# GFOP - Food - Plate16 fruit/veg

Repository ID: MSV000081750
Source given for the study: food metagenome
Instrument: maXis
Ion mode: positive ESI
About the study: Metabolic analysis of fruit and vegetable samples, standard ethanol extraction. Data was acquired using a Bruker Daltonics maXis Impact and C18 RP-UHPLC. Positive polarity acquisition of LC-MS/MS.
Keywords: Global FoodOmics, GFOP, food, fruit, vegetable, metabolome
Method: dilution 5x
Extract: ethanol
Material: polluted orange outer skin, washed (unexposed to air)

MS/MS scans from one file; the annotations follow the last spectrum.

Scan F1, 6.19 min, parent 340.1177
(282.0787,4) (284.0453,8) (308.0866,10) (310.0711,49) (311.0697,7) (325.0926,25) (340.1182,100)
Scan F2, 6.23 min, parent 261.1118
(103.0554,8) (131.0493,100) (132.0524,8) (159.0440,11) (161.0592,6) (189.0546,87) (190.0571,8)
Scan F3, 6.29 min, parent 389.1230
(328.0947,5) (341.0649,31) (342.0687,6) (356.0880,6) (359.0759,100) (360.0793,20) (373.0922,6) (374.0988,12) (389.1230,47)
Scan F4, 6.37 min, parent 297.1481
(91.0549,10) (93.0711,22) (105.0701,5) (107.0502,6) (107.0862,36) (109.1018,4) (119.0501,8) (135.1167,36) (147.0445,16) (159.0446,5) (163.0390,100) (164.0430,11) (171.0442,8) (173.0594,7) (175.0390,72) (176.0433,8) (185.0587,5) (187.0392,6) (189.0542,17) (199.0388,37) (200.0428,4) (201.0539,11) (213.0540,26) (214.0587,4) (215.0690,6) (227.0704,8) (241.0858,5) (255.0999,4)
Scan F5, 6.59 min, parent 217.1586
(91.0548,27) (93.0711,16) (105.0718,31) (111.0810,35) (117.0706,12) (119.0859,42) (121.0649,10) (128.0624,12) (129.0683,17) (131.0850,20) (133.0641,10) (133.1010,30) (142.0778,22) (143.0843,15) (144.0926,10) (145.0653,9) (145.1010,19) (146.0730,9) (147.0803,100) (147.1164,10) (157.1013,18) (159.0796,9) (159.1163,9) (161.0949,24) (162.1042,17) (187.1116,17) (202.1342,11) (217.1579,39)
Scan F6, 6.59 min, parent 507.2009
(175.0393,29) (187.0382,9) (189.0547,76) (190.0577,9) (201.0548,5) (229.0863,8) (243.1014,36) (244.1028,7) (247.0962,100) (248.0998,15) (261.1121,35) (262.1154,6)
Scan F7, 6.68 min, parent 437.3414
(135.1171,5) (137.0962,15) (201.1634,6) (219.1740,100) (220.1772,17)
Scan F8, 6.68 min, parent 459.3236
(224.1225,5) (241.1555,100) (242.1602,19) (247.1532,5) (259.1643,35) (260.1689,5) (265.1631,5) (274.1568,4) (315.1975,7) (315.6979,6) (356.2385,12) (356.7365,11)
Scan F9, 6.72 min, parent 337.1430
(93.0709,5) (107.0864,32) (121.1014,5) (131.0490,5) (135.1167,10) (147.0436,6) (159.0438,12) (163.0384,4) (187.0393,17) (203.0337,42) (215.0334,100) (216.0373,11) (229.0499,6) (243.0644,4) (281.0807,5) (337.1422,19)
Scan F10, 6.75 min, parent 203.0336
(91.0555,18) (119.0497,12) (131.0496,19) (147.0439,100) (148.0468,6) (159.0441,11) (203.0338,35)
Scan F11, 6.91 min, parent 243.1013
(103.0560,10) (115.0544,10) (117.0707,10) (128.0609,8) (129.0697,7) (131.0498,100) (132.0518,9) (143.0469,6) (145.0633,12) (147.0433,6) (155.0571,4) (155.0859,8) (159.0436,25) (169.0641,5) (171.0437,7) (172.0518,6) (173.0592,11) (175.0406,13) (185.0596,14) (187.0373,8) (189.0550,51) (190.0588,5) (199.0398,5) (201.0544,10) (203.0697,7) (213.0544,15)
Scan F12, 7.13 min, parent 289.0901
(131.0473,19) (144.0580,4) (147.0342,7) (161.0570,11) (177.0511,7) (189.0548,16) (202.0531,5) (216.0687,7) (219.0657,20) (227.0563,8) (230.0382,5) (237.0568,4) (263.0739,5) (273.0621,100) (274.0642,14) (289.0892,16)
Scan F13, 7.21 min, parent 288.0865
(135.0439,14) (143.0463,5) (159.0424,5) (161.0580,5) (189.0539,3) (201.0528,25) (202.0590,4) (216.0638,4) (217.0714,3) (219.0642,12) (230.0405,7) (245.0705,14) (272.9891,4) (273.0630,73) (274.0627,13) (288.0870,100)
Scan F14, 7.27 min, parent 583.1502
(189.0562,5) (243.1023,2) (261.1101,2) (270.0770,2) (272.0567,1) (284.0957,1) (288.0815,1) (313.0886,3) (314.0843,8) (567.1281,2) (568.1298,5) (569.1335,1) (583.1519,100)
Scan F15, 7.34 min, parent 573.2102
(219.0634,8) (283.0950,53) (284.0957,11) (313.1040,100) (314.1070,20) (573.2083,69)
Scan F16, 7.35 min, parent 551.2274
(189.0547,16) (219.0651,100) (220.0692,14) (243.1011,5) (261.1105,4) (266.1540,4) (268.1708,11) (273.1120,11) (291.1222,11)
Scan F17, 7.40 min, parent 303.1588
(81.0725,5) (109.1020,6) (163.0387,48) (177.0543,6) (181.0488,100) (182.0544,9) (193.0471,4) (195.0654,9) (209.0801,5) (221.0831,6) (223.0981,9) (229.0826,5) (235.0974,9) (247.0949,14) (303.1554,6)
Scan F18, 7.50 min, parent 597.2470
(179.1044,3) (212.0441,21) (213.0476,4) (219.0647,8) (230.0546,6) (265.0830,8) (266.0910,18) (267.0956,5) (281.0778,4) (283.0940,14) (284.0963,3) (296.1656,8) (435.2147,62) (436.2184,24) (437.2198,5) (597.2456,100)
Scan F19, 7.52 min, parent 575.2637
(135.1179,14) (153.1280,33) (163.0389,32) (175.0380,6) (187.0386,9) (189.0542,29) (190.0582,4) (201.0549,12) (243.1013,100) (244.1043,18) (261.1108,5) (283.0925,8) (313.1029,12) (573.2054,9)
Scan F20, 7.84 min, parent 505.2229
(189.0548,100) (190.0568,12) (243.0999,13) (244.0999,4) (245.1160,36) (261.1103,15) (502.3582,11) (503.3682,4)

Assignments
F1 (340.1177): No annotation.
F2 (261.1118): Peaks explained: 189.0546 C11H9O3+, 131.0493 C9H7O+. Composition C15H17O4+; not identified further. Class: Coumarins and derivatives. (p = 1.00)
F3 (389.1230): Main product ions: 373.0922 C19H17O8+, 359.0759 C18H15O8+, 341.0649 C18H13O7+. Putatively 5-Demethylnobiletin (C20H20O8, [M+H]+): COc1ccc(-c2cc(=O)c3c(O)c(OC)c(OC)c(OC)c3o2)cc1OC Stereochemistry is not determined. Compound class: Phenylpropanoids and polyketides / Flavonoids.
F4 (297.1481): Main product ions: 199.0388 C12H7O3+, 175.0390 C10H7O3+, 163.0390 C9H7O3+, 135.1167 C10H15+. Composition C19H21O3+; not identified further. Class: Prenol lipids. (p = 1.00)
F5 (217.1586): Composition C15H21O+; not identified further.
F6 (507.2009): Composition C29H31O8+; not identified further. Class: Coumarins and derivatives.
F7 (437.3414): Composition C30H45O2+; not identified further. Class: Prenol lipids.
F8 (459.3236): Composition C30H44NaO2+; not identified further. Another ion of the same compound would help confirm this. (p = 0.98)
F9 (337.1430): Composition C21H21O4+; not identified further.
F10 (203.0336): Main product ions: 159.0441 C10H7O2+, 147.0439 C9H7O2+, 131.0496 C9H7O+, 119.0497 C8H7O+. Composition C11H7O4+; not identified further. Class: Coumarins and derivatives. (p = 1.00)
F11 (243.1013): Main product ions: 189.0550 C11H9O3+, 159.0436 C10H7O2+, 131.0498 C9H7O+. Composition C15H15O3+; not identified further. Class: Coumarins and derivatives. (p = 1.00)
F12 (289.0901): Unassigned.
F13 (288.0865): No annotation.
F14 (583.1502): Not annotated.
F15 (573.2102): Fragment formulas: 313.1040 C16H18NaO5+, 283.0950 C15H16NaO4+, 219.0634 C10H12NaO4+. Ion C31H34NaO9+, likely [M+Na]+ of C31H34O9; structure open. (p = 0.95)
F16 (551.2274): Composition C31H35O9+; not identified further. Another ion of the same compound would help confirm this. (p = 0.94)
F17 (303.1588): Fragment formulas: 181.0488 C9H9O4+, 163.0387 C9H7O3+. Ion C18H23O4+, likely [M+H]+ of C18H22O4; structure open. (p = 0.93).
Chance of each structure for C18H22O4 [M+H]+: CC(=O)c1c(O)cc2c(c1O)C=CC(C)(CCC=C(C)C)O2 (11%) | CC(=O)c1c(O)cc(O)c2c1OC(C)(CCC=C(C)C)C=C2 (7%) | C=C(C)C1CCC(C)=CC1c1c(O)cc(O)c(C(C)=O)c1O (6%) | none of these (76%)
F18 (597.2470): Ion C34H38NaO8+, likely [M+Na]+ of C34H38O8; structure open. Class: Coumarins and derivatives.
F19 (575.2637): Ion C34H39O8+, likely [M+H]+ of C34H38O8; structure open. Another ion of the same compound would help confirm this.
F20 (505.2229): Not annotated.
